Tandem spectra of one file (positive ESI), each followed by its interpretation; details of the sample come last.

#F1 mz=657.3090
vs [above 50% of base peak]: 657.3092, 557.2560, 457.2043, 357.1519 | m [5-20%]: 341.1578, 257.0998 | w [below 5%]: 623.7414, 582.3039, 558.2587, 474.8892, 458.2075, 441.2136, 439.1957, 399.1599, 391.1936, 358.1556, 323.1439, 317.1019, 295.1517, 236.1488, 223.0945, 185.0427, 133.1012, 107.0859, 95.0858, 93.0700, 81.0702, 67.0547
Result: Unknown. tR 4.4 min.

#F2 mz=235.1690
vs [above 50% of base peak]: 235.1692 [C15H23O2+ precursor] | s [20-50%]: 179.1067 [C11H15O2+ (loss of C4H8)] | m [5-20%]: 133.1012 [C10H13+], 121.1011 [C9H13+], 119.0855 [C9H11+], 107.0855 [C8H11+], 95.0855 [C7H11+], 93.0699 [C7H9+], 91.0543 [C7H7+], 81.0700 [C6H9+], 79.0544 [C6H7+], 57.0703 [C4H9+] | w [below 5%]: 217.1589 [C15H21O+ (loss of H2O)], 199.1483 [C15H19+ (loss of 2 H2O)], 189.1633 [C14H21+ (loss of CH2O2)], 185.1327 [C14H17+ (loss of CH6O2)], 175.1485 [C13H19+ (loss of C2H4O2)], 161.1325 [C12H17+ (loss of C3H6O2)], 157.1007 [C12H13+ (loss of C3H10O2)], 143.0856, 135.1170 [C10H15+], 131.0855 [C10H11+], 117.0698 [C9H9+], 109.1008 [C8H13+], 105.0699 [C8H9+], 69.0702 [C5H9+], 67.0545 [C5H7+], 55.0547 [C4H7+]
Result: Composition C15H23O2+; not identified further. tR 4.4 min.

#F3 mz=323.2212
vs [above 50% of base peak]: 323.2217 [C19H31O4+ precursor], 305.2106 [C19H29O3+ (loss of H2O)], 291.1951 [C18H27O3+ (loss of CH4O)], 273.1846 [C18H25O2+ (loss of CH6O2)], 263.2003 [C17H27O2+ (loss of C2H4O2)], 81.0700 [C6H9+] | s [20-50%]: 245.1898 [C17H25O+ (loss of C2H6O3)], 193.1224 [C12H17O2+], 175.1117 [C12H15O+], 163.1118 [C11H15O+], 147.1168 [C11H15+], 137.0961 [C9H13O+], 125.0961 [C8H13O+], 121.1012 [C9H13+], 119.0855 [C9H11+], 111.0804 [C7H11O+], 109.1012 [C8H13+], 107.0855 [C8H11+], 107.0491 [C7H7O+], 99.0804 [C6H11O+], 97.1011 [C7H13+], 95.0855 [C7H11+], 93.0699 [C7H9+], 85.0649 [C5H9O+], 79.0544 [C6H7+], 71.0858 [C5H11+], 67.0545 [C5H7+], 57.0704 [C4H9+]
Result: Composition C19H31O4+; not identified further. tR 4.5 min.

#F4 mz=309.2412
vs [above 50% of base peak]: 277.2156 [C18H29O2+ (loss of CH4O)], 107.0855 [C8H11+], 95.0855 [C7H11+], 93.0698 [C7H9+], 81.0700 [C6H9+], 67.0545 [C5H7+] | s [20-50%]: 161.1324 [C12H17+], 151.1117 [C10H15O+], 149.1325 [C11H17+], 147.1167 [C11H15+], 139.1116 [C9H15O+], 135.1167 [C10H15+], 133.1011 [C10H13+], 125.0960 [C8H13O+], 121.1011 [C9H13+], 119.0854 [C9H11+], 109.1011 [C8H13+], 105.0698 [C8H9+], 99.0804 [C6H11O+], 97.1011 [C7H13+], 95.0491 [C6H7O+], 91.0542 [C7H7+], 83.0856 [C6H11+], 79.0544 [C6H7+], 71.0858 [C5H11+], 69.0701 [C5H9+], 55.0547 [C4H7+] | m [5-20%]: 309.2414 [C19H33O3+ precursor]
Result: Composition C19H33O3+; not identified further. Likely class: Fatty Acyls. tR 4.5 min.

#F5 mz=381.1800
vs [above 50% of base peak]: 345.2038 [C19H30NaO4+ (loss of HCl)], 327.1927, 323.2213 [C19H31O4+ (loss of ClNa)], 109.0648 [C7H9O+], 81.0700 [C6H9+] | s [20-50%]: 381.1815 [C19H31ClNaO4+ precursor], 305.2107 [C19H29O3+ (loss of H2ClNaO)], 59.0608 | m [5-20%]: 328.1964, 275.1617 [C15H24NaO3+], 273.1845 [C18H25O2+], 177.1273 [C12H17O+], 159.1169 [C12H15+], 149.1324 [C11H17+], 149.0962 [C10H13O+], 135.1165 [C10H15+], 135.0803 [C9H11O+], 133.1010 [C10H13+], 131.0854 [C10H11+], 121.1011 [C9H13+], 119.0857 [C9H11+], 109.1011 [C8H13+], 107.0855 [C8H11+], 95.0856 [C7H11+], 93.0699 [C7H9+], 79.0544 [C6H7+], 69.0703 [C5H9+], 67.0546 [C5H7+]
Result: Ion C19H31ClNaO4+, likely [M+Na]+ of C19H31ClO4; structure open. tR 4.5 min.

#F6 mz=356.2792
vs [above 50% of base peak]: 321.2420, 121.1012 [C9H13+], 107.0856 [C8H11+], 95.0856 [C7H11+], 93.0699 [C7H9+], 81.0700 [C6H9+], 67.0546 [C5H7+] | s [20-50%]: 339.2531, 303.2310, 165.1273, 149.1325 [C11H17+], 147.1166 [C11H15+], 137.0966 [C9H13O+], 135.1169 [C10H15+], 133.1012 [C10H13+], 131.0854 [C10H11+], 125.0959 [C8H13O+], 119.0855 [C9H11+], 109.1012 [C8H13+], 105.0700 [C8H9+], 97.1013 [C7H13+], 91.0542 [C7H7+], 83.0856 [C6H11+], 79.0544 [C6H7+], 71.0857 [C5H11+], 71.0495 [C4H7O+], 69.0702 [C5H9+], 55.0547 [C4H7+]
Result: Level 3: related to the [M+NH4]+ ion of 14-hydroxy-14-(hydroxymethyl)-5,9-dimethyltetracyclo[11.2.1.0,.0,]hexadecane-5-carboxylic acid, CC1(C(=O)O)CCCC2(C)C3CCC4CC3(CCC12)CC4(O)CO, with +H2 (+2.0157 Da). Likely C20H34O4, observed as [M+NH4]+. The formula is firmer than the structure. tR 4.4 min.

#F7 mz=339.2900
vs [above 50% of base peak]: 307.2621 [C20H35O2+ (loss of CH4O)], 109.1012 [C8H13+], 99.0804 [C6H11O+], 95.0855 [C7H11+], 81.0700 [C6H9+], 71.0858 [C5H11+], 67.0545 [C5H7+] | s [20-50%]: 291.1953, 175.1482 [C13H19+], 135.1167 [C10H15+], 133.1009 [C10H13+], 123.1167 [C9H15+], 121.1012 [C9H13+], 119.0856 [C9H11+], 107.0856 [C8H11+], 97.1011 [C7H13+], 93.0699 [C7H9+], 83.0856 [C6H11+], 79.0545 [C6H7+], 69.0702 [C5H9+] | m [5-20%]: 339.2878 [C21H39O3+ precursor], 289.2499, 147.1168 [C11H15+], 137.1326 [C10H17+], 115.0753 [C6H11O2+], 105.0701 [C8H9+], 97.0648 [C6H9O+], 55.0547 [C4H7+]
Result: Composition C21H39O3+; not identified further. Likely class: Glycerolipids. tR 4.5 min.

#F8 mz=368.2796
vs [above 50% of base peak]: 95.0855 [C7H11+], 93.0699 [C7H9+], 81.0700 [C6H9+], 67.0546 [C5H7+] | s [20-50%]: 368.2817 [C21H38NO4+ precursor], 349.3113, 308.2570 [C19H34NO2+ (loss of C2H4O2)], 305.2100 [C19H29O3+ (loss of C2H9NO)], 294.2420 [C18H32NO2+ (loss of C3H6O2)], 277.2158 [C18H29O2+ (loss of C3H9NO2)], 273.1853 [C18H25O2+ (loss of C3H13NO2)], 145.1015 [C11H13+], 135.1167 [C10H15+], 133.1011 [C10H13+], 123.1168 [C9H15+], 121.1010 [C9H13+], 119.0855 [C9H11+], 109.1012 [C8H13+], 107.0854 [C8H11+], 105.0700 [C8H9+], 99.0807 [C6H11O+], 97.1014 [C7H13+], 91.0542 [C7H7+], 83.0858 [C6H11+], 79.0544 [C6H7+], 71.0859 [C5H11+], 69.0702 [C5H9+], 57.0704 [C4H9+]
Result: Composition C21H38NO4+; not identified further. tR 4.5 min.

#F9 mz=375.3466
vs [above 50% of base peak]: 109.1012 [C8H13+], 95.0855 [C7H11+], 81.0700 [C6H9+], 57.0703 [C4H9+] | s [20-50%]: 321.3142, 303.3039, 155.1430, 151.1118, 127.1117, 123.1167 [C9H15+], 121.1011 [C9H13+], 107.0855 [C8H11+], 97.1011 [C7H13+], 93.0698 [C7H9+], 85.1012 [C6H13+], 83.0856 [C6H11+], 71.0858 [C5H11+], 69.0702 [C5H9+], 67.0545 [C5H7+] | m [5-20%]: 183.1378, 169.1587, 141.1274, 135.1166 [C10H15+], 133.1011, 125.0959, 111.1169 [C8H15+], 57.0340 [C3H5O+], 55.0546 [C4H7+]
Result: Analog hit: MG 18:0 | [M+H]+ | delta +16.0313 | +CH4. Ion C22H47O4+, neutral C22H46O4. The formula is firmer than the structure. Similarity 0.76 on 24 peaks. tR 4.6 min.

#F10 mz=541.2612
vs [above 50% of base peak]: 541.2617 [C25H42NaO11+ precursor], 441.2095, 341.1572 [C15H26NaO7+] | m [5-20%]: 442.2122, 241.1047 [C10H18NaO5+] | w [below 5%]: 342.1611
Result: Ion C25H42NaO11+, likely [M+Na]+ of C25H42O11; structure open. Likely class: Carboxylic acids and derivatives. tR 4.5 min.
Chance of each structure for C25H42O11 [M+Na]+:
- CC(C)C(O)C(=O)OC(C(=O)OC(C(=O)OC(C(=O)OC(C(=O)O)C(C)C)C(C)C)C(C)C)C(C)C (in silico), p=0.14
- none of these, p=0.86

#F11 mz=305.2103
vs [above 50% of base peak]: 305.2106 [C19H29O3+ precursor], 273.1845, 177.1274 [C12H17O+], 135.0804 [C9H11O+], 107.0491 [C7H7O+], 93.0699 [C7H9+] | s [20-50%]: 175.1118 [C12H15O+], 163.1118 [C11H15O+], 157.1012 [C12H13+], 151.1118, 149.0961 [C10H13O+], 131.0856 [C10H11+], 121.0648 [C8H9O+], 119.0855 [C9H11+], 107.0855 [C8H11+], 99.0804 [C6H11O+], 95.0855 [C7H11+], 95.0492 [C6H7O+], 91.0542 [C7H7+], 81.0700 [C6H9+], 79.0544 [C6H7+], 71.0858 [C5H11+] | m [5-20%]: 255.1741, 245.1902, 161.0960 [C11H13O+], 145.1012 [C11H13+], 105.0699 [C8H9+], 67.0546 [C5H7+]
Result: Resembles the [M+H-H2O]+ spectrum of FA 18:3;O2 (m/z 293.2111); the precursor differs by +C. Ion formula C19H29O3+. The formula is firmer than the structure. Possibly an in-source product of F5. tR 4.5 min.

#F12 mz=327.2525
vs [above 50% of base peak]: 277.2157 [C18H29O2+ (loss of CH6O2)], 149.1325 [C11H17+], 95.0855 [C7H11+], 93.0699 [C7H9+], 81.0700 [C6H9+], 67.0545 [C5H7+] | s [20-50%]: 287.1317, 249.2213 [C17H29O+ (loss of C2H6O3)], 195.1379 [C12H19O2+], 159.1169 [C12H15+], 141.1274 [C9H17O+], 135.1167 [C10H15+], 133.1011 [C10H13+], 125.0960 [C8H13O+], 123.1168 [C9H15+], 121.1011 [C9H13+], 119.0855 [C9H11+], 109.1012 [C8H13+], 107.0855 [C8H11+], 91.0542 [C7H7+], 89.0597, 85.0648 [C5H9O+], 83.0857 [C6H11+], 79.0544 [C6H7+], 71.0858 [C5H11+], 69.0701 [C5H9+], 57.0703 [C4H9+], 55.0547 [C4H7+]
Result: Ion C19H35O4+, likely [M+H]+ of C19H34O4; structure open. tR 4.6 min.
Chance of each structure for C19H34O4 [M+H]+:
- CCCCCC(=O)CCCC(=O)CCCCCCCC(=O)OC (in silico), p=0.12
- none of these, p=0.88

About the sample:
Source given for the study: environmental samples
Acquired on: Q Exactive
Preparation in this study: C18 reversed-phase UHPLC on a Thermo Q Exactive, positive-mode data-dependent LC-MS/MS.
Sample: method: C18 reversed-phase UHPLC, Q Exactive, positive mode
Project: EMP 500 Metabolomics
Tags: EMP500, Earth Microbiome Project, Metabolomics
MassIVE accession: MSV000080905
